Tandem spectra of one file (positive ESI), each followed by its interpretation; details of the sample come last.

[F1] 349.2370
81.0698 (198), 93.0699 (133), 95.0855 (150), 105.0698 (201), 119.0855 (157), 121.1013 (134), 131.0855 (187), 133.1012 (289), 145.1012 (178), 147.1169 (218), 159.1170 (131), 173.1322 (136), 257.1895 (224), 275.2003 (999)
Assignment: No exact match. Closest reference: FA 18:2;O3 ([M+H-2H2O]+ 293.2111), shifted by +56.0262 (+C3H4O). That gives C21H33O4+. Treat the relationship as a lead only. Observed at 463 s.

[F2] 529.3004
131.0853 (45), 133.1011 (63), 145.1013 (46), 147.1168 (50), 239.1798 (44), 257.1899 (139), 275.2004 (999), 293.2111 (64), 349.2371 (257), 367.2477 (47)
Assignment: C27H45O10+; most likely C27H44O10 as [M+H]+. No structure assigned. Likely class: Fatty Acyls. (p = 0.97). Observed at 464 s.

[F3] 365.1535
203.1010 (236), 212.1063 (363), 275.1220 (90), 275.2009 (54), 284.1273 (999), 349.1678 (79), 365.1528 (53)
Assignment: Not annotated. Observed at 464 s.

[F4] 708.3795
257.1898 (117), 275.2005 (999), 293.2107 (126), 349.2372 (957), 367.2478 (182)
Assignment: C33H58NO15+; most likely C33H54O15 as [M+NH4]+. No structure assigned. Likely class: Fatty Acyls. (p = 0.99). Observed at 466 s.
Candidates for C33H54O15 [M+NH4]+, with the chance of each: CCC=CCC1C(=O)C=CC1CCCCCCCC(=O)OC(CO)COC1OC(COC2OC(CO)C(O)C(O)C2O)C(O)C(O)C1O, p=11%; CCC=CCC1C(=O)C=CC1CCCCCCCC(=O)OCC(O)COC1OC(COC2OC(CO)C(O)C(O)C2O)C(O)C(O)C1O (in silico), p=4%; none of these, p=85%

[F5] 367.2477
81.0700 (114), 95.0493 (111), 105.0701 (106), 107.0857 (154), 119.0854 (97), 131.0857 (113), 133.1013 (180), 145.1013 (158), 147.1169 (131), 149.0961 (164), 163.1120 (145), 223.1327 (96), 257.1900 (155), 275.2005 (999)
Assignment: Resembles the [M+H-H2O]+ spectrum of FA 18:2;O3 (m/z 311.2217); the precursor differs by +C3H4O. Ion formula C21H35O5+. Treat the relationship as a lead only. Co-elutes with F4, which gives this ion as a fragment: possibly formed in the source. Observed at 466 s.

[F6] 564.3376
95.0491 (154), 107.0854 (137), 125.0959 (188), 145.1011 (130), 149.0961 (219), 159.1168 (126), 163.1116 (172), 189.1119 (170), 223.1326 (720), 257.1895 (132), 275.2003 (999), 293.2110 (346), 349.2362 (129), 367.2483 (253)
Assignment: C27H50NO11+; most likely C27H46O11 as [M+NH4]+. No structure assigned. (p = 0.99). Observed at 467 s.

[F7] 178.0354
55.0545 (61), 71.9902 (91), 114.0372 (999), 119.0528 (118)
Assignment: [M+H]+, C6H11NOS2, CS(=O)CCCCN=C=S, sulforaphane [level 2]. Compound class: Organosulfur compounds / Sulfoxides. Observed at 467 s.

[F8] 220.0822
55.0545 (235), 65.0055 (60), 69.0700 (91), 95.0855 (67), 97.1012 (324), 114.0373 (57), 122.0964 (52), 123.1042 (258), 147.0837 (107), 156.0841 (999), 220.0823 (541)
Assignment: 7-Methylsulfinylheptyl isothiocyanate, C9H17NOS2, [M+H]+, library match (level 2). SMILES CS(=O)CCCCCCCN=C=S. Compound class: Sulfoxides. Observed at 472 s.

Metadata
Organism: Arabidopsis thaliana
MS platform: Q Exactive
Sample metadata: genotype: tt4-2 mutant expressing kava SPS1
Title: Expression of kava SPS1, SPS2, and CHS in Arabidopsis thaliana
